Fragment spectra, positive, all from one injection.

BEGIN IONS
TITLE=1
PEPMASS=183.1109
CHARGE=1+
165.1007 999 C9H13N2O+ (loss of H2O)
112.0746 894 C6H10NO+ (loss of C3H5NO)
183.1109 720 C9H15N2O2+ precursor
84.0437 627 C4H6NO+ (loss of C5H9NO)
115.0855 471 C5H11N2O+ (loss of C4H4O)
113.9626 460
138.0900 372 C8H12NO+ (loss of CH3NO)
137.0695 332 C7H9N2O+ (loss of C2H6O)
127.0853 320 C6H11N2O+ (loss of C3H4O)
137.1059 307 C8H13N2+ (loss of CH2O2)
112.0382 305 C5H6NO2+ (loss of C4H9N)
166.0846 304 C9H12NO2+ (loss of NH3)
141.1008 248 C7H13N2O+ (loss of C2H2O)
131.9729 246
159.9677 163
84.0801 152 C5H10N+ (loss of C4H5NO2)
129.1009 132 C6H13N2O+ (loss of C3H2O)
124.0745 127 C7H10NO+ (loss of C2H5NO)
141.9572 124
140.0692 120 C7H10NO2+ (loss of C2H5N)
98.0591 110 C5H8NO+ (loss of C4H7NO)
90.9468 98
155.1163 60 C8H15N2O+ (loss of CO)
166.1210 60
165.0639 50
152.0692 48 C8H10NO2+ (loss of CH5N)
155.0799 47 C7H11N2O2+ (loss of C2H4)
96.0435 39
113.0698 39
86.0957 38
148.9758 36
110.0589 36
165.1370 34
82.0645 32
108.9573 32
80.0488 31
END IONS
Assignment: The ion is C9H15N2O2+. (p = 0.97). tR 57 s.

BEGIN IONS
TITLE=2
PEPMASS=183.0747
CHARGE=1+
94.0279 999 C5H4NO+ (loss of C3H7NO2)
113.9626 209
131.9730 97
141.1008 71
159.9678 63
141.9572 54
155.0800 51 C7H11N2O2+ (loss of CO)
90.9469 46
165.1007 45
138.0900 45
166.0846 41
137.0694 39
124.0745 34
138.0537 31
127.0853 30
183.0746 24 C8H11N2O3+ precursor
84.0800 20
END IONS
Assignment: Likely formula C8H10N2O3 ([M+H]+, ion C8H11N2O3+). (p = 0.90). tR 74 s.
Candidates for C8H10N2O3 [M+H]+, with the chance of each: 2-(1H-pyrrole-2-carbonylamino)propanoic acid, CC(NC(=O)c1ccc[nH]1)C(=O)O (0.14) | none of these (0.86)

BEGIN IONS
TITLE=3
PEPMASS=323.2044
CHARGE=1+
169.1320 999 C9H17N2O+
254.1475 577 C12H20N3O3+ (loss of C4H7N)
127.0854 411 C6H11N2O+
197.1265 345 C10H17N2O2+
323.2036 61 C16H27N4O3+ precursor
236.1372 60 C12H18N3O2+ (loss of C4H9NO)
226.1533 41 C11H20N3O2+ (loss of C5H7NO)
END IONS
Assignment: Ion formula probably C16H27N4O3+. (p = 0.83). tR 72 s.

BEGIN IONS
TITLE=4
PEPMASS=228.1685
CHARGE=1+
115.0855 999 C5H11N2O+
86.0957 357 C5H12N+
127.0854 156 C6H11N2O+
183.1475 129 C10H19N2O+ (loss of CH3NO)
228.1682 128 C11H22N3O2+ precursor
171.1476 85 C9H19N2O+ (loss of C2H3NO)
155.0800 68 C7H11N2O2+ (loss of C4H11N)
211.1418 62 C11H19N2O2+ (loss of NH3)
129.1011 43 C6H13N2O+ (loss of C5H9NO)
210.1233 28
183.1113 26
182.1253 25
END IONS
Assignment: Likely formula C11H21N3O2 ([M+H]+, ion C11H22N3O2+). (p = 0.75). tR 65 s.

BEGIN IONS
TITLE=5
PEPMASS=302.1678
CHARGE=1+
86.0594 999 C4H8NO+
171.0749 403 C7H11N2O3+
143.0802 329 C6H11N2O2+
302.1672 260 C13H24N3O5+ precursor
86.0957 219 C5H12N+
102.0904 146 C5H12NO+
189.1217 118 C8H17N2O3+
185.1631 71 C10H21N2O+
143.1165 52 C7H15N2O+
123.1157 38
132.1006 37
189.0852 33
199.1784 26
213.1583 26
END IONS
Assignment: Likely formula C13H23N3O5 ([M+H]+, ion C13H24N3O5+). (p = 0.99). tR 56 s.
Candidates for C13H23N3O5 [M+H]+, with the chance of each: CC(C)CC(NC(=O)CNC(=O)C1CC(O)CN1)C(=O)O (in silico) (0.10) | CCC(C)C(NC(=O)CNC(=O)C1CC(O)CN1)C(=O)O (in silico) (0.06) | none of these (0.84)

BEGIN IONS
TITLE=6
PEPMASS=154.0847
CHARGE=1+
154.0849 999 C8H12NO2+ precursor
112.0746 244 C6H10NO+ (loss of C2H2O)
126.0901 212 C7H12NO+ (loss of CO)
84.0801 151 C5H10N+ (loss of C3H2O2)
136.0744 115 C8H10NO+ (loss of H2O)
108.0797 33 C7H10N+ (loss of CH2O2)
110.0590 29 C6H8NO+ (loss of C2H4O)
80.0490 26 C5H6N+ (loss of C3H6O2)
98.0954 21 C6H12N+ (loss of C2O2)
109.0751 21
111.0984 20
126.0540 19 C6H8NO2+ (loss of C2H4)
83.0485 19 C5H7O+ (loss of C3H5NO)
82.0644 19 C5H8N+ (loss of C3H4O2)
98.0591 18 C5H8NO+ (loss of C3H4O)
85.0276 18 C4H5O2+ (loss of C4H7N)
100.0746 17 C5H10NO+ (loss of C3H2O)
81.0691 16 C6H9+ (loss of C2H3NO2)
96.0436 15 C5H6NO+ (loss of C3H6O)
109.0639 15 C7H9O+ (loss of CH3NO)
94.0642 15 C6H8N+ (loss of C2H4O2)
112.0384 14 C5H6NO2+ (loss of C3H6)
108.0434 13 C6H6NO+ (loss of C2H6O)
84.0438 13 C4H6NO+ (loss of C4H6O)
109.0832 13
139.0809 12
97.0639 12 C6H9O+ (loss of C2H3NO)
137.0584 12 C8H9O2+ (loss of NH3)
137.1060 11
95.0486 11 C6H7O+ (loss of C2H5NO)
137.0781 11
113.0587 11 C6H9O2+ (loss of C2H3N)
86.0787 10
91.0535 9
95.0595 9
110.0954 8
END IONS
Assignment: The ion is C8H12NO2+. (p = 0.98). tR 66 s.

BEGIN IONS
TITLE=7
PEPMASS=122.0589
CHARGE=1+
122.0589 999 C7H8NO+ precursor
104.0485 212 C7H6N+ (loss of H2O)
79.0173 207 C5H3O+ (loss of C2H5N)
105.0325 164 C7H5O+ (loss of NH3)
79.0536 112 C6H7+ (loss of HNCO)
88.0224 109
94.0642 30 C6H8N+ (loss of CO)
105.0689 23
94.0392 21
96.0434 20 C5H6NO+ (loss of C2H2)
95.0481 10 C6H7O+ (loss of HCN)
107.0466 7
END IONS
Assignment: The ion is C7H8NO+. (p = 1.00). tR 72 s.

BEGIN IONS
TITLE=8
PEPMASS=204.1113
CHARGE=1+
204.1114 999 C11H14N3O+ precursor
121.0637 639 C8H9O+ (loss of C3H5N3)
84.0550 486 C3H6N3+
93.0691 32 C7H9+
187.0842 31 C11H11N2O+ (loss of NH3)
86.0957 27
87.0989 26
159.0896 20
112.0745 18
176.1165 18
116.0694 16
186.1008 15
168.1001 14
END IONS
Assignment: Likely formula C11H13N3O ([M+H]+, ion C11H14N3O+). (p = 0.77). tR 55 s.

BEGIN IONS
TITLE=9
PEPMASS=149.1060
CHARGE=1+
149.1059 999 C9H13N2+ precursor
91.0534 121 C7H7+ (loss of C2H6N2)
132.0795 91 C9H10N+ (loss of NH3)
105.0689 49 C8H9+ (loss of CH4N2)
122.0588 23
121.0747 17 C7H9N2+ (loss of C2H4)
107.0594 13 C6H7N2+ (loss of C3H6)
108.0674 12
108.0796 9 C7H10N+ (loss of C2H3N)
80.0489 9 C5H6N+ (loss of C4H7N)
125.9595 7
95.0594 7 C5H7N2+ (loss of C4H6)
130.9651 6
134.0826 6
94.0643 5 C6H8N+ (loss of C3H5N)
END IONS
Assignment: The ion is C9H13N2+. (p = 0.99). tR 61 s.

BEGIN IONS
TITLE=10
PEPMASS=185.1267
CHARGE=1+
129.1010 999 C6H13N2O+ (loss of C3H4O)
140.1056 454 C8H14NO+ (loss of CH3NO)
185.1267 317 C9H17N2O2+ precursor
84.9590 236
168.1366 220
126.0901 214 C7H12NO+ (loss of C2H5NO)
154.0849 212 C8H12NO2+ (loss of CH5N)
167.1162 212 C9H15N2O+ (loss of H2O)
112.0747 200 C6H10NO+ (loss of C3H7NO)
168.1003 188 C9H14NO2+ (loss of NH3)
114.0539 178 C5H8NO2+ (loss of C4H9N)
84.0801 162 C5H10N+
86.0594 159 C4H8NO+ (loss of C5H9NO)
98.0591 135 C5H8NO+ (loss of C4H9NO)
167.0794 118
139.0847 115 C7H11N2O+ (loss of C2H6O)
86.0957 108 C5H12N+ (loss of C4H5NO2)
157.1321 107 C8H17N2O+ (loss of CO)
115.0855 106 C5H11N2O+ (loss of C4H6O)
100.0747 95 C5H10NO+ (loss of C4H7NO)
84.0437 84 C4H6NO+
143.1163 81 C7H15N2O+ (loss of C2H2O)
87.0908 80 C4H11N2+ (loss of C5H6O2)
114.9553 68
143.9955 65
153.0643 64
102.9692 63
116.9710 62
132.9653 58
111.0543 56 C5H7N2O+ (loss of C4H10O)
126.0538 51 C6H8NO2+ (loss of C3H9N)
155.1165 50 C8H15N2O+ (loss of CH2O)
125.0699 45 C6H9N2O+ (loss of C3H8O)
115.9629 45
140.0694 42 C7H10NO2+ (loss of C2H7N)
157.0959 39
END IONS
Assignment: The ion is C9H17N2O2+. (p = 0.98). tR 63 s.

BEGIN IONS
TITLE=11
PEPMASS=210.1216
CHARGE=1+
210.1218 999 C10H16N3O2+ precursor
165.1007 496 C9H13N2O+ (loss of CH3NO)
193.0952 442 C10H13N2O2+ (loss of NH3)
153.1008 107 C8H13N2O+ (loss of C2H3NO)
87.0433 64 C4H7O2+
193.1313 51
137.1059 30 C8H13N2+ (loss of C2H3NO2)
151.0848 22 C8H11N2O+ (loss of C2H5NO)
179.0797 22 C9H11N2O2+ (loss of CH5N)
84.0800 19
82.0645 15
139.0852 14
136.0744 14
127.0851 13
192.0995 13
86.0956 13
165.0637 12
192.1144 12
97.0750 11
137.0699 10
END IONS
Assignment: The ion is C10H16N3O2+. (p = 0.99). tR 67 s.

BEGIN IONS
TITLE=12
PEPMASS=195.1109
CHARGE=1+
195.1108 999 C10H15N2O2+ precursor
98.0591 229 C5H8NO+ (loss of C5H7NO)
177.1002 75 C10H13N2O+ (loss of H2O)
167.1163 28 C9H15N2O+ (loss of CO)
178.0843 23 C10H12NO2+ (loss of NH3)
150.0899 22 C9H12NO+ (loss of CH3NO)
178.1195 21
84.0800 20 C5H10N+
135.0903 20 C8H11N2+ (loss of C2H4O2)
149.1056 19 C9H13N2+ (loss of CH2O2)
150.0535 18 C8H8NO2+ (loss of C2H7N)
177.1361 17
136.0745 14 C8H10NO+ (loss of C2H5NO)
177.0643 12
98.0954 10 C6H12N+ (loss of C4H3NO2)
100.0746 9
149.0692 9
151.0850 9
89.0589 8
163.0848 8
167.1526 8
153.1005 8
178.1035 7
165.1012 6
110.0588 6
164.0695 6
96.0434 6
82.0644 6
139.0851 5
END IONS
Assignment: The ion is C10H15N2O2+. (p = 0.99). tR 44 s.

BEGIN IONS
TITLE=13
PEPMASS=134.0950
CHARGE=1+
134.0950 999 C9H12N+ precursor
117.0687 157 C9H9+ (loss of NH3)
132.0795 76
93.0690 54 C7H9+ (loss of C2H3N)
91.0534 38 C7H7+ (loss of C2H5N)
119.0718 32
115.0531 20
106.0641 18 C7H8N+ (loss of C2H4)
107.0844 18 C8H11+ (loss of HCN)
105.0690 11 C8H9+ (loss of CH3N)
94.0642 11 C6H8N+ (loss of C3H4)
118.0640 9 C8H8N+ (loss of CH4)
79.0536 6
END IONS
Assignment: The ion is C9H12N+. (p = 1.00). tR 49 s.

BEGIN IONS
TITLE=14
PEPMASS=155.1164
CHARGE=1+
99.0907 999 C5H11N2+ (loss of C3H4O)
155.1164 575 C8H15N2O+ precursor
138.0900 492 C8H12NO+ (loss of NH3)
82.0645 155 C5H8N+ (loss of C3H7NO)
113.9626 137
110.0954 92 C7H12N+ (loss of CH3NO)
127.0853 92 C6H11N2O+ (loss of C2H4)
131.9730 80
114.0902 73 C6H12NO+ (loss of C2H3N)
113.0700 45 C5H9N2O+ (loss of C3H6)
100.0747 38
90.9469 36
110.0590 28
111.0429 26
86.0957 24
127.1217 21
138.0540 21
END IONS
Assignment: The ion is C8H15N2O+. (p = 0.99). tR 61 s.

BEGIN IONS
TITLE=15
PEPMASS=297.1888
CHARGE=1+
167.1527 999 C10H19N2+
223.1421 870 C12H19N2O2+ (loss of C2H6N2O)
195.1473 750 C11H19N2O+
127.0854 709 C6H11N2O+
297.1889 648 C14H25N4O3+ precursor
86.0957 499 C5H12N+
98.0955 416 C6H12N+
84.0801 311 C5H10N+
143.1165 295 C7H15N2O+
200.1372 244 C9H18N3O2+ (loss of C5H7NO)
141.1009 243 C7H13N2O+
169.0955 209 C8H13N2O2+
129.1009 180 C6H13N2O+
280.1631 130 C14H22N3O3+ (loss of NH3)
171.1112 126 C8H15N2O2+
226.1167 116 C10H16N3O3+ (loss of C4H9N)
86.0594 95 C4H8NO+
183.1111 90 C9H15N2O2+
115.0854 71 C5H11N2O+
100.0746 68 C5H10NO+
228.1321 56 C10H18N3O3+ (loss of C4H7N)
210.1220 48 C10H16N3O2+ (loss of C4H9NO)
252.1317 45 C12H18N3O3+ (loss of C2H7N)
127.1216 45 C7H15N2+
153.0642 43 C7H9N2O2+
139.0850 42 C7H11N2O+
155.1163 41 C8H15N2O+
279.1794 39
167.0799 39
140.0691 39
129.0647 38
169.1320 34
172.1429 34
138.0537 31
110.0702 30
155.0800 29
END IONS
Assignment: Likely formula C14H24N4O3 ([M+H]+, ion C14H25N4O3+). (p = 0.92). tR 58 s.

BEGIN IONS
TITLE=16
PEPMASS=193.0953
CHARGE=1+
193.0953 999 C10H13N2O2+ precursor
165.1008 717 C9H13N2O+ (loss of CO)
137.1060 182 C8H13N2+ (loss of C2O2)
114.0539 98 C5H8NO2+ (loss of C5H5N)
96.0435 53 C5H6NO+ (loss of C5H7NO)
176.1053 38
124.0382 28
175.0840 15
175.1210 15
151.0851 14
END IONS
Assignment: The ion is C10H13N2O2+. (p = 0.98). tR 59 s.

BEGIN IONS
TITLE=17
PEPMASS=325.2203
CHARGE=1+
129.1010 999 C6H13N2O+
169.1320 383 C9H17N2O+
325.2203 127 C16H29N4O3+ precursor
197.1265 124 C10H17N2O2+
238.1527 80 C12H20N3O2+ (loss of C4H9NO)
228.1687 56 C11H22N3O2+ (loss of C5H7NO)
254.1475 30
END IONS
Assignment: Likely formula C16H28N4O3 ([M+H]+, ion C16H29N4O3+). (p = 0.97). tR 72 s.
Candidates for C16H28N4O3 [M+H]+, with the chance of each: CC(C)C(NC(=O)C1CCCN1)C(=O)NCC(=O)N1CCCC1 (in silico) (0.15) | none of these (0.85)

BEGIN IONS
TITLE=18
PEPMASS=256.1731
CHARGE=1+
89.0589 999 C4H9O2+ from *CCOCCO
239.1467 775 C10H23O6+ (loss of NH3)
133.0846 720 C6H13O3+ from *CCOCCOCCO
177.1105 117 C8H17O4+ from *CCOCCOCCOCCO
151.0951 63 C6H15O4+ from *OCCOCCOCCO
195.1223 46
143.1165 38
107.0692 33
86.0957 33
84.0801 31
129.1009 26
153.1009 25
END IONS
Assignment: pentaethylene glycol, OCCOCCOCCOCCOCCO; C10H22O6, [M+NH4]+. No standard was run. (p = 0.91). tR 55 s.
Candidates for C10H22O6 [M+NH4]+, with the chance of each: pentaethylene glycol, OCCOCCOCCOCCOCCO (0.91) | none of these (0.09)

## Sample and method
Sample origin: Homo sapiens
Mass spectrometer: Q Exactive
Material: tooth powder
Extract: methanol-water (1:1)
Method: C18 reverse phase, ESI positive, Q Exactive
Clinical group: no disease reported
Study: phase2 1000 teeth
